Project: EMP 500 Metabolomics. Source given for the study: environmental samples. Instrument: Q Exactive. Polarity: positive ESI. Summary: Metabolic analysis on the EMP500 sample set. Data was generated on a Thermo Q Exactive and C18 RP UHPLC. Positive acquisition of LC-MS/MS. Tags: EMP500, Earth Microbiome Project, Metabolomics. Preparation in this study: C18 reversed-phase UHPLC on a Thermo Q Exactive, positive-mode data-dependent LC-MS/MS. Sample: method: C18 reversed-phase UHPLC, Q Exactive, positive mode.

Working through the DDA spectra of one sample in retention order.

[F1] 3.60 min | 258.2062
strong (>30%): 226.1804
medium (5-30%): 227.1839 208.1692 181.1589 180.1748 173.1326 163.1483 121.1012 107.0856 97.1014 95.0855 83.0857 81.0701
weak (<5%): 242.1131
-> Ion C14H28NO3+, likely [M+H]+ of C14H27NO3; structure open.
Fragment ions: 81.0701: C6H9+; 83.0857: C6H11+; 95.0855: C7H11+; 97.1014: C7H13+; 107.0856: C8H11+; 121.1012: C9H13+; 163.1483: C12H19+ loss of C2H9NO3; 173.1326: C13H17+ loss of CH11NO3; 180.1748: C12H22N+ loss of C2H6O3; 181.1589: C12H21O+ loss of C2H7NO2; 208.1692: C13H22NO+ loss of CH6O2; 226.1804: C13H24NO2+ loss of CH4O
Possible structures for C14H27NO3 [M+H]+ (probability): COC(=O)CCCCCCCCCCCC(N)=O (in silico) 0.09; 14-amino-14-oxotetradecanoic acid, NC(=O)CCCCCCCCCCCCC(=O)O (in silico) 0.03; something else 0.88

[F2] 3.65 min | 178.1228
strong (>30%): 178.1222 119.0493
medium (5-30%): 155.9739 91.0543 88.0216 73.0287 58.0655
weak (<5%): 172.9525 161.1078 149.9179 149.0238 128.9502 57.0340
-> Composition C11H16NO+; not identified further.
Fragment ions: 57.0340: C3H5O+; 58.0655: C3H8N+; 91.0543: C7H7+ loss of C4H9NO; 119.0493: C8H7O+ loss of C3H9N; 178.1222: C11H16NO+ (precursor)
Possible structures for C11H16NO [M]+ (probability): trimethyl(phenacyl)azanium, C[N+](C)(C)CC(=O)c1ccccc1 0.40; (2-formylphenyl)methyl-trimethylazanium, C[N+](C)(C)Cc1ccccc1C=O 0.14; (3-formylphenyl)methyl-trimethylazanium, C[N+](C)(C)Cc1cccc(C=O)c1 0.10; (4-formylphenyl)methyl-trimethylazanium, C[N+](C)(C)Cc1ccc(C=O)cc1 0.03; something else 0.33

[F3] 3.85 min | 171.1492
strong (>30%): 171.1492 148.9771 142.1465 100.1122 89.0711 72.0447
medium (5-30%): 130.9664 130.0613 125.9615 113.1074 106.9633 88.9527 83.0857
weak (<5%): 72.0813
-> Ion C9H19N2O+, likely [M+H]+ of C9H18N2O; structure open.
Fragment ions: 72.0447: C3H6NO+ loss of C6H13N; 72.0813: C4H10N+ loss of C5H9NO; 83.0857: C6H11+ loss of C3H8N2O; 89.0711: C3H9N2O+ loss of C6H10; 100.1122: C6H14N+ loss of C3H5NO; 113.1074: C6H13N2+ loss of C3H6O; 171.1492: C9H19N2O+ (precursor)
Possible structures for C9H18N2O [M+H]+ (probability): 3-Cyclohexyl-1,1-dimethylurea, CN(C)C(=O)NC1CCCCC1 0.33; 1-Cyclohexyl-3-ethylurea, CCNC(=O)NC1CCCCC1 0.04; something else 0.63

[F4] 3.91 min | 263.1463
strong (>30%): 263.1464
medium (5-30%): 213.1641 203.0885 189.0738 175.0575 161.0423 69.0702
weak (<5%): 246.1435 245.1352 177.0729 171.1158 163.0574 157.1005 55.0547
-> Composition C16H23OS+; not identified further.
Fragment ions: 55.0547: C4H7+; 69.0702: C5H9+; 157.1005: C12H13+; 161.0423: C10H9S+; 163.0574: C10H11S+; 171.1158: C13H15+ loss of C3H8OS; 175.0575: C11H11S+ loss of C5H12O; 177.0729: C11H13S+ loss of C5H10O; 189.0738: C12H13S+ loss of C4H10O; 203.0885: C13H15S+ loss of C3H8O; 213.1641: C16H21+ loss of H2OS; 245.1352: C16H21S+ loss of H2O; 263.1464: C16H23OS+ (precursor)

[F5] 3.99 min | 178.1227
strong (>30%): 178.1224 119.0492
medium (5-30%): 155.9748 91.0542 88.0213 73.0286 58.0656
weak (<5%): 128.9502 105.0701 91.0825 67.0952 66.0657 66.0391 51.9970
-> Composition C11H16NO+; not identified further.
Fragment ions: 58.0656: C3H8N+; 91.0542: C7H7+ loss of C4H9NO; 105.0701: C8H9+ loss of C3H7NO; 119.0492: C8H7O+ loss of C3H9N; 178.1224: C11H16NO+ (precursor)
Possible structures for C11H16NO [M]+ (probability): trimethyl(phenacyl)azanium, C[N+](C)(C)CC(=O)c1ccccc1 0.40; (2-formylphenyl)methyl-trimethylazanium, C[N+](C)(C)Cc1ccccc1C=O 0.14; (3-formylphenyl)methyl-trimethylazanium, C[N+](C)(C)Cc1cccc(C=O)c1 0.10; (4-formylphenyl)methyl-trimethylazanium, C[N+](C)(C)Cc1ccc(C=O)cc1 0.03; something else 0.33

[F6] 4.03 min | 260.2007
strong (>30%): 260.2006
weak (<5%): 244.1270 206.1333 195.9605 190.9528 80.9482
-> Unassigned.

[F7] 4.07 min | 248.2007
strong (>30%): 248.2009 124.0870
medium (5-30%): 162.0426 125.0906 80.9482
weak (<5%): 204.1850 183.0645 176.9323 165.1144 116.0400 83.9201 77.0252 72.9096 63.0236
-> No annotation.

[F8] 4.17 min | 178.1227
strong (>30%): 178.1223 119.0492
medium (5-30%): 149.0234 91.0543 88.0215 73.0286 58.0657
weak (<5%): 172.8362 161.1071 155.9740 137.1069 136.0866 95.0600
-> Composition C11H16NO+; not identified further.
Fragment ions: 58.0657: C3H8N+; 91.0543: C7H7+ loss of C4H9NO; 119.0492: C8H7O+ loss of C3H9N; 178.1223: C11H16NO+ (precursor)
Possible structures for C11H16NO [M]+ (probability): trimethyl(phenacyl)azanium, C[N+](C)(C)CC(=O)c1ccccc1 0.40; (2-formylphenyl)methyl-trimethylazanium, C[N+](C)(C)Cc1ccccc1C=O 0.14; (3-formylphenyl)methyl-trimethylazanium, C[N+](C)(C)Cc1cccc(C=O)c1 0.10; (4-formylphenyl)methyl-trimethylazanium, C[N+](C)(C)Cc1ccc(C=O)cc1 0.03; something else 0.33

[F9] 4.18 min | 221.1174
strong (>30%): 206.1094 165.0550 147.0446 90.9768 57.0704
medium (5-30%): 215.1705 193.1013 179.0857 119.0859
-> Ion C13H17O3+, likely [M+H]+ of C13H16O3; structure open.
Fragment ions: 57.0704: C4H9+; 119.0859: C9H11+; 147.0446: C9H7O2+ loss of C4H10O; 165.0550: C9H9O3+ loss of C4H8
Possible structures for C13H16O3 [M+H]+ (probability): 3-(3-tert-butyl-4-hydroxyphenyl)prop-2-enoic acid, CC(C)(C)c1cc(C=CC(=O)O)ccc1O 0.41; 3-(5-tert-butyl-2-hydroxyphenyl)prop-2-enoic acid, CC(C)(C)c1ccc(O)c(C=CC(=O)O)c1 0.06; something else 0.53

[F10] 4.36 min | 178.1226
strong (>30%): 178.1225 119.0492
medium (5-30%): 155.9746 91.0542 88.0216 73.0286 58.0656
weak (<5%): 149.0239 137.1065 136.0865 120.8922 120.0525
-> Composition C11H16NO+; not identified further.
Fragment ions: 58.0656: C3H8N+; 91.0542: C7H7+ loss of C4H9NO; 119.0492: C8H7O+ loss of C3H9N; 178.1225: C11H16NO+ (precursor)
Possible structures for C11H16NO [M]+ (probability): trimethyl(phenacyl)azanium, C[N+](C)(C)CC(=O)c1ccccc1 0.40; (2-formylphenyl)methyl-trimethylazanium, C[N+](C)(C)Cc1ccccc1C=O 0.14; (3-formylphenyl)methyl-trimethylazanium, C[N+](C)(C)Cc1cccc(C=O)c1 0.10; (4-formylphenyl)methyl-trimethylazanium, C[N+](C)(C)Cc1ccc(C=O)cc1 0.03; something else 0.33

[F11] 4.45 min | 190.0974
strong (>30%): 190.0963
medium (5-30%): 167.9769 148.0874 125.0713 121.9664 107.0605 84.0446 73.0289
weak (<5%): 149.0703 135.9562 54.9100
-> Composition C10H12N3O+; not identified further.
Fragment ions: 84.0446: C4H6NO+; 107.0605: C6H7N2+ loss of C4H5NO; 125.0713: C6H9N2O+ loss of C4H3N; 148.0874: C8H10N3+ loss of C2H2O; 149.0703: C8H9N2O+ loss of C2H3N; 190.0963: C10H12N3O+ (precursor)
Possible structures for C10H11N3O [M+H]+ (probability): Cc1cc(C)n2c(=O)cc(C)nc2n1 (in silico) 0.12; something else 0.88

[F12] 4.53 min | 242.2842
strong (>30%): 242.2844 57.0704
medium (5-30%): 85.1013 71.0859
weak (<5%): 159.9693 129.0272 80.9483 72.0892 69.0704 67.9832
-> Composition C16H36N+; not identified further.
Fragment ions: 57.0704: C4H9+; 71.0859: C5H11+; 85.1013: C6H13+; 242.2844: C16H36N+ (precursor)

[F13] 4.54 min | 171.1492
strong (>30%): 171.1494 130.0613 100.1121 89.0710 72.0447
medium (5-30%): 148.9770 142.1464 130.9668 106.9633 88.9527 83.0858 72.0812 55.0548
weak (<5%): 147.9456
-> Ion C9H19N2O+, likely [M+H]+ of C9H18N2O; structure open.
Fragment ions: 55.0548: C4H7+; 72.0447: C3H6NO+ loss of C6H13N; 72.0812: C4H10N+ loss of C5H9NO; 83.0858: C6H11+ loss of C3H8N2O; 89.0710: C3H9N2O+ loss of C6H10; 100.1121: C6H14N+ loss of C3H5NO; 171.1494: C9H19N2O+ (precursor)

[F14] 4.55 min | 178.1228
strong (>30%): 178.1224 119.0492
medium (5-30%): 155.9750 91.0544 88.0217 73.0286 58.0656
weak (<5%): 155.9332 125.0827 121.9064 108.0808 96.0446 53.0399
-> Composition C11H16NO+; not identified further.
Fragment ions: 58.0656: C3H8N+; 91.0544: C7H7+ loss of C4H9NO; 96.0446: C5H6NO+ loss of C6H10; 108.0808: C7H10N+ loss of C4H6O; 119.0492: C8H7O+ loss of C3H9N; 178.1224: C11H16NO+ (precursor)
Possible structures for C11H16NO [M]+ (probability): trimethyl(phenacyl)azanium, C[N+](C)(C)CC(=O)c1ccccc1 0.40; (2-formylphenyl)methyl-trimethylazanium, C[N+](C)(C)Cc1ccccc1C=O 0.14; (3-formylphenyl)methyl-trimethylazanium, C[N+](C)(C)Cc1cccc(C=O)c1 0.10; (4-formylphenyl)methyl-trimethylazanium, C[N+](C)(C)Cc1ccc(C=O)cc1 0.03; something else 0.33

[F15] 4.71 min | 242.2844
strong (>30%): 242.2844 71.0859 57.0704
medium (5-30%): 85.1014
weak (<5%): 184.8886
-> Composition C16H36N+; not identified further.
Fragment ions: 57.0704: C4H9+; 71.0859: C5H11+; 85.1014: C6H13+; 242.2844: C16H36N+ (precursor)

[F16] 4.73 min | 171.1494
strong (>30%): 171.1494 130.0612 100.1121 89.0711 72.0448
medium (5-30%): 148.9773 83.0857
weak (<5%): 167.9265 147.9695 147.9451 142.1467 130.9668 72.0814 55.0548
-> Ion C9H19N2O+, likely [M+H]+ of C9H18N2O; structure open.
Fragment ions: 55.0548: C4H7+; 72.0448: C3H6NO+ loss of C6H13N; 72.0814: C4H10N+ loss of C5H9NO; 83.0857: C6H11+ loss of C3H8N2O; 89.0711: C3H9N2O+ loss of C6H10; 100.1121: C6H14N+ loss of C3H5NO; 171.1494: C9H19N2O+ (precursor)

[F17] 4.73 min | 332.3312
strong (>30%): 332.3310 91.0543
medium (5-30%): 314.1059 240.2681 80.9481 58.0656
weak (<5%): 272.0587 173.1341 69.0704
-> [M]+ of C23H42N: Benzyl-dimethyl-tetradecylammonium, CCCCCCCCCCCCCC[N+](C)(C)Cc1ccccc1, or an isomer much like it. Class: Benzene and substituted derivatives.
Fragment ions: 58.0656: C3H8N+; 69.0704: C5H9+; 91.0543: C7H7+; 240.2681: C16H34N+ loss of C7H8; 332.3310: C23H42N+ (precursor)
Possible structures for C23H42N [M]+ (probability): Benzyl-dimethyl-tetradecylammonium, CCCCCCCCCCCCCC[N+](C)(C)Cc1ccccc1 0.98; something else 0.02

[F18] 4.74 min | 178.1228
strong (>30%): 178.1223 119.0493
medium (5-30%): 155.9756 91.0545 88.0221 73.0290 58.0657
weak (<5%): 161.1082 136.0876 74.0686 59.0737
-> Composition C11H16NO+; not identified further.
Fragment ions: 58.0657: C3H8N+; 91.0545: C7H7+ loss of C4H9NO; 119.0493: C8H7O+ loss of C3H9N; 178.1223: C11H16NO+ (precursor)
Possible structures for C11H16NO [M]+ (probability): trimethyl(phenacyl)azanium, C[N+](C)(C)CC(=O)c1ccccc1 0.40; (2-formylphenyl)methyl-trimethylazanium, C[N+](C)(C)Cc1ccccc1C=O 0.14; (3-formylphenyl)methyl-trimethylazanium, C[N+](C)(C)Cc1cccc(C=O)c1 0.10; (4-formylphenyl)methyl-trimethylazanium, C[N+](C)(C)Cc1ccc(C=O)cc1 0.03; something else 0.33

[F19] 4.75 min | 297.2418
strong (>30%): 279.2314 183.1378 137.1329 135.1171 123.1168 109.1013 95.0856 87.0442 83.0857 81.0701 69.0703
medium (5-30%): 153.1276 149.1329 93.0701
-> Composition C18H33O3+; not identified further.
Fragment ions: 69.0703: C5H9+; 81.0701: C6H9+; 83.0857: C6H11+; 87.0442: C4H7O2+; 93.0701: C7H9+; 95.0856: C7H11+; 109.1013: C8H13+; 123.1168: C9H15+; 135.1171: C10H15+; 137.1329: C10H17+; 149.1329: C11H17+; 153.1276: C10H17O+; 183.1378: C11H19O2+; 279.2314: C18H31O2+ loss of H2O

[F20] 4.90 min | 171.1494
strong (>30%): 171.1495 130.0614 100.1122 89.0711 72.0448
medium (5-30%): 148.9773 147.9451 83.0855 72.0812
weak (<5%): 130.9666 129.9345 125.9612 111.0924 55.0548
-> Ion C9H19N2O+, likely [M+H]+ of C9H18N2O; structure open.
Fragment ions: 55.0548: C4H7+; 72.0448: C3H6NO+ loss of C6H13N; 72.0812: C4H10N+ loss of C5H9NO; 83.0855: C6H11+ loss of C3H8N2O; 89.0711: C3H9N2O+ loss of C6H10; 100.1122: C6H14N+ loss of C3H5NO; 111.0924: C6H11N2+ loss of C3H8O; 171.1495: C9H19N2O+ (precursor)

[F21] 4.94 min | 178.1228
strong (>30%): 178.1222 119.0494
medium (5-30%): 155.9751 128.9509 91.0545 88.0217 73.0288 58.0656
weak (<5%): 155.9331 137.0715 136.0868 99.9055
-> Composition C11H16NO+; not identified further.
Fragment ions: 58.0656: C3H8N+; 91.0545: C7H7+ loss of C4H9NO; 119.0494: C8H7O+ loss of C3H9N; 178.1222: C11H16NO+ (precursor)
Possible structures for C11H16NO [M]+ (probability): trimethyl(phenacyl)azanium, C[N+](C)(C)CC(=O)c1ccccc1 0.40; (2-formylphenyl)methyl-trimethylazanium, C[N+](C)(C)Cc1ccccc1C=O 0.14; (3-formylphenyl)methyl-trimethylazanium, C[N+](C)(C)Cc1cccc(C=O)c1 0.10; (4-formylphenyl)methyl-trimethylazanium, C[N+](C)(C)Cc1ccc(C=O)cc1 0.03; something else 0.33

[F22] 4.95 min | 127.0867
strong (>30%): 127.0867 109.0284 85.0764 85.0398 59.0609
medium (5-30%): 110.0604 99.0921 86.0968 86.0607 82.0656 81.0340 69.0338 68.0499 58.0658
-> Ion C6H11N2O+, likely [M+H]+ of C6H10N2O; structure open.
Fragment ions: 58.0658: C3H8N+ loss of C3H3NO; 59.0609: C2H7N2+ loss of C4H4O; 68.0499: C4H6N+ loss of C2H5NO; 69.0338: C4H5O+ loss of C2H6N2; 81.0340: C5H5O+ loss of CH6N2; 82.0656: C5H8N+ loss of CH3NO; 85.0398: C3H5N2O+ loss of C3H6; 85.0764: C4H9N2+ loss of C2H2O; 86.0607: C4H8NO+ loss of C2H3N; 99.0921: C5H11N2+ loss of CO; 110.0604: C6H8NO+ loss of NH3; 127.0867: C6H11N2O+ (precursor)
Possible structures for C6H10N2O [M+H]+ (probability): 2,4-dimethyl-4,5-dihydro-1H-pyrimidin-6-one, CC1=NC(C)CC(=O)N1 0.51; 2,5-dimethyl-4,5-dihydro-1H-pyrimidin-6-one, CC1=NCC(C)C(=O)N1 0.12; 2-methyl-1,4,5,6-tetrahydro-1,3-diazepin-7-one, CC1=NCCCC(=O)N1 0.05; something else 0.32

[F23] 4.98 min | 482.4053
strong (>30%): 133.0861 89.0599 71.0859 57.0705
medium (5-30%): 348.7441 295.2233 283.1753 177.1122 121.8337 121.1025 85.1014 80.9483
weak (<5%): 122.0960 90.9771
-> Ion C25H56NO7+, likely [M+NH4]+ of C25H52O7; structure open.
Fragment ions: 57.0705: C4H9+; 71.0859: C5H11+; 85.1014: C6H13+; 283.1753: C12H27O7+
Possible structures for C25H52O7 [M+NH4]+ (probability): CCCCCCCCCCCCCOCCOCCOCCOCCOCCOCCO 0.30; CC(C)CCCCCCCCCCOCCOCCOCCOCCOCCOCCO 0.11; something else 0.59

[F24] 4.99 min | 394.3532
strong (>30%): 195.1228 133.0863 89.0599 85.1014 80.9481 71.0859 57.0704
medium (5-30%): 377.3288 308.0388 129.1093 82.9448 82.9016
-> Ion C21H48NO5+, likely [M+NH4]+ of C21H44O5; structure open.
Fragment ions: 57.0704: C4H9+; 71.0859: C5H11+; 85.1014: C6H13+; 195.1228: C8H19O5+; 377.3288: C21H45O5+ loss of NH3
Possible structures for C21H44O5 [M+NH4]+ (probability): 2-[2-[2-(2-tridecoxyethoxy)ethoxy]ethoxy]ethanol, CCCCCCCCCCCCCOCCOCCOCCOCCO 0.30; 2-[2-[2-[2-(11-methyldodecoxy)ethoxy]ethoxy]ethoxy]ethanol, CC(C)CCCCCCCCCCOCCOCCOCCOCCO 0.05; something else 0.65

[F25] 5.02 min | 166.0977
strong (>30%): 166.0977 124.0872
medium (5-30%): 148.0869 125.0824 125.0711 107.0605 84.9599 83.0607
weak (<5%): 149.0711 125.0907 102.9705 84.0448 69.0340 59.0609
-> Ion C8H12N3O+, likely [M+H]+ of C8H11N3O; structure open.
Fragment ions: 69.0340: C4H5O+ loss of C4H7N3; 83.0607: C4H7N2+ loss of C4H5NO; 107.0605: C6H7N2+ loss of C2H5NO; 124.0872: C6H10N3+ loss of C2H2O; 125.0711: C6H9N2O+ loss of C2H3N; 148.0869: C8H10N3+ loss of H2O; 149.0711: C8H9N2O+ loss of NH3; 166.0977: C8H12N3O+ (precursor)
Possible structures for C8H11N3O [M+H]+ (probability): N-(2,4-diaminophenyl)acetamide, CC(=O)Nc1ccc(N)cc1N 0.08; CC(=O)Nc1cnc(C)nc1C (in silico) 0.05; N-(2,5-dimethylpyrimidin-4-yl)acetamide, CC(=O)Nc1nc(C)ncc1C (in silico) 0.03; something else 0.84

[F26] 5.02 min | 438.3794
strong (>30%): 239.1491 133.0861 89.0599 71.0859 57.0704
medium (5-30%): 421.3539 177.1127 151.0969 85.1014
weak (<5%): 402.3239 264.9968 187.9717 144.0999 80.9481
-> Ion C23H52NO6+, likely [M+NH4]+ of C23H48O6; structure open. Class: Organooxygen compounds.
Fragment ions: 57.0704: C4H9+; 71.0859: C5H11+; 85.1014: C6H13+; 151.0969: C6H15O4+; 239.1491: C10H23O6+; 421.3539: C23H49O6+ loss of NH3
Possible structures for C23H48O6 [M+NH4]+ (probability): 2-[2-[2-[2-(2-tridecoxyethoxy)ethoxy]ethoxy]ethoxy]ethanol, CCCCCCCCCCCCCOCCOCCOCCOCCOCCO 0.30; something else 0.70

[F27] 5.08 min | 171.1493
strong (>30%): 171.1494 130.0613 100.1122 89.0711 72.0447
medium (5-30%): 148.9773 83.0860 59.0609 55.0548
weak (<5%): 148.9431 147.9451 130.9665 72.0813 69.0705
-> Ion C9H19N2O+, likely [M+H]+ of C9H18N2O; structure open.
Fragment ions: 55.0548: C4H7+; 59.0609: C2H7N2+; 72.0447: C3H6NO+ loss of C6H13N; 72.0813: C4H10N+ loss of C5H9NO; 83.0860: C6H11+ loss of C3H8N2O; 89.0711: C3H9N2O+ loss of C6H10; 100.1122: C6H14N+ loss of C3H5NO; 171.1494: C9H19N2O+ (precursor)

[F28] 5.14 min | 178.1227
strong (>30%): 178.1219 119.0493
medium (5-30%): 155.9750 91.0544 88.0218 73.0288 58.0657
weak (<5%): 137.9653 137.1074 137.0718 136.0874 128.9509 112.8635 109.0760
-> Composition C11H16NO+; not identified further.
Fragment ions: 58.0657: C3H8N+; 91.0544: C7H7+ loss of C4H9NO; 119.0493: C8H7O+ loss of C3H9N; 178.1219: C11H16NO+ (precursor)
Possible structures for C11H16NO [M]+ (probability): trimethyl(phenacyl)azanium, C[N+](C)(C)CC(=O)c1ccccc1 0.40; (2-formylphenyl)methyl-trimethylazanium, C[N+](C)(C)Cc1ccccc1C=O 0.14; (3-formylphenyl)methyl-trimethylazanium, C[N+](C)(C)Cc1cccc(C=O)c1 0.10; (4-formylphenyl)methyl-trimethylazanium, C[N+](C)(C)Cc1ccc(C=O)cc1 0.03; something else 0.33

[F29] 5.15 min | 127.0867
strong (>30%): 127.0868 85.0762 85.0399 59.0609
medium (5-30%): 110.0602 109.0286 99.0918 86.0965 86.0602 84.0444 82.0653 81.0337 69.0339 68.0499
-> Ion C6H11N2O+, likely [M+H]+ of C6H10N2O; structure open.
Fragment ions: 59.0609: C2H7N2+ loss of C4H4O; 68.0499: C4H6N+ loss of C2H5NO; 69.0339: C4H5O+ loss of C2H6N2; 81.0337: C5H5O+ loss of CH6N2; 82.0653: C5H8N+ loss of CH3NO; 84.0444: C4H6NO+ loss of C2H5N; 85.0399: C3H5N2O+ loss of C3H6; 85.0762: C4H9N2+ loss of C2H2O; 86.0602: C4H8NO+ loss of C2H3N; 99.0918: C5H11N2+ loss of CO; 110.0602: C6H8NO+ loss of NH3; 127.0868: C6H11N2O+ (precursor)
Possible structures for C6H10N2O [M+H]+ (probability): 2,4-dimethyl-4,5-dihydro-1H-pyrimidin-6-one, CC1=NC(C)CC(=O)N1 0.27; 2-methyl-1,4,5,6-tetrahydro-1,3-diazepin-7-one, CC1=NCCCC(=O)N1 0.06; something else 0.67

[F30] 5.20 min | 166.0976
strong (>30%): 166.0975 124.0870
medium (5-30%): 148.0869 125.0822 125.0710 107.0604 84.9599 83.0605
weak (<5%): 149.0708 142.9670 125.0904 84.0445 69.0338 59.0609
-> Ion C8H12N3O+, likely [M+H]+ of C8H11N3O; structure open.
Fragment ions: 83.0605: C4H7N2+ loss of C4H5NO; 84.0445: C4H6NO+ loss of C4H6N2; 107.0604: C6H7N2+ loss of C2H5NO; 124.0870: C6H10N3+ loss of C2H2O; 125.0710: C6H9N2O+ loss of C2H3N; 148.0869: C8H10N3+ loss of H2O; 149.0708: C8H9N2O+ loss of NH3; 166.0975: C8H12N3O+ (precursor)
Possible structures for C8H11N3O [M+H]+ (probability): N-(2,5-dimethylpyrimidin-4-yl)acetamide, CC(=O)Nc1nc(C)ncc1C (in silico) 0.09; CC(=O)Nc1cnc(C)nc1C (in silico) 0.04; CC(=O)Nc1nc(C)cnc1C (in silico) 0.04; something else 0.83

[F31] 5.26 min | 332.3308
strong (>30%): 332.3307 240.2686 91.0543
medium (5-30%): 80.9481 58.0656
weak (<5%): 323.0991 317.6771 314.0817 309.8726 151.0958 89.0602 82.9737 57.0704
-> [M]+ of C23H42N: Benzyl-dimethyl-tetradecylammonium, CCCCCCCCCCCCCC[N+](C)(C)Cc1ccccc1, or an isomer much like it.
Fragment ions: 57.0704: C4H9+; 58.0656: C3H8N+; 91.0543: C7H7+; 240.2686: C16H34N+ loss of C7H8; 332.3307: C23H42N+ (precursor)
Possible structures for C23H42N [M]+ (probability): Benzyl-dimethyl-tetradecylammonium, CCCCCCCCCCCCCC[N+](C)(C)Cc1ccccc1 0.95; something else 0.05

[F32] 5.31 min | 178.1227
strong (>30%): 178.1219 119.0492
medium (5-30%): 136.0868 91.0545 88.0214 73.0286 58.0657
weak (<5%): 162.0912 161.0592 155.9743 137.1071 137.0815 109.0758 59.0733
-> Composition C11H16NO+; not identified further.
Fragment ions: 58.0657: C3H8N+; 91.0545: C7H7+ loss of C4H9NO; 119.0492: C8H7O+ loss of C3H9N; 162.0912: C10H12NO+ loss of CH4; 178.1219: C11H16NO+ (precursor)
Possible structures for C11H16NO [M]+ (probability): trimethyl(phenacyl)azanium, C[N+](C)(C)CC(=O)c1ccccc1 0.40; (2-formylphenyl)methyl-trimethylazanium, C[N+](C)(C)Cc1ccccc1C=O 0.14; (3-formylphenyl)methyl-trimethylazanium, C[N+](C)(C)Cc1cccc(C=O)c1 0.10; (4-formylphenyl)methyl-trimethylazanium, C[N+](C)(C)Cc1ccc(C=O)cc1 0.03; something else 0.33

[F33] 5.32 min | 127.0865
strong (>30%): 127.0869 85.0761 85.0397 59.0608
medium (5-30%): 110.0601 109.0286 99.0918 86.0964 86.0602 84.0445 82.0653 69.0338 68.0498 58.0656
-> Ion C6H11N2O+, likely [M+H]+ of C6H10N2O; structure open.
Fragment ions: 58.0656: C3H8N+ loss of C3H3NO; 59.0608: C2H7N2+ loss of C4H4O; 68.0498: C4H6N+ loss of C2H5NO; 69.0338: C4H5O+ loss of C2H6N2; 82.0653: C5H8N+ loss of CH3NO; 84.0445: C4H6NO+ loss of C2H5N; 85.0397: C3H5N2O+ loss of C3H6; 85.0761: C4H9N2+ loss of C2H2O; 86.0602: C4H8NO+ loss of C2H3N; 99.0918: C5H11N2+ loss of CO; 110.0601: C6H8NO+ loss of NH3; 127.0869: C6H11N2O+ (precursor)
Possible structures for C6H10N2O [M+H]+ (probability): 2,4-dimethyl-4,5-dihydro-1H-pyrimidin-6-one, CC1=NC(C)CC(=O)N1 0.27; 2-methyl-1,4,5,6-tetrahydro-1,3-diazepin-7-one, CC1=NCCCC(=O)N1 0.06; something else 0.67
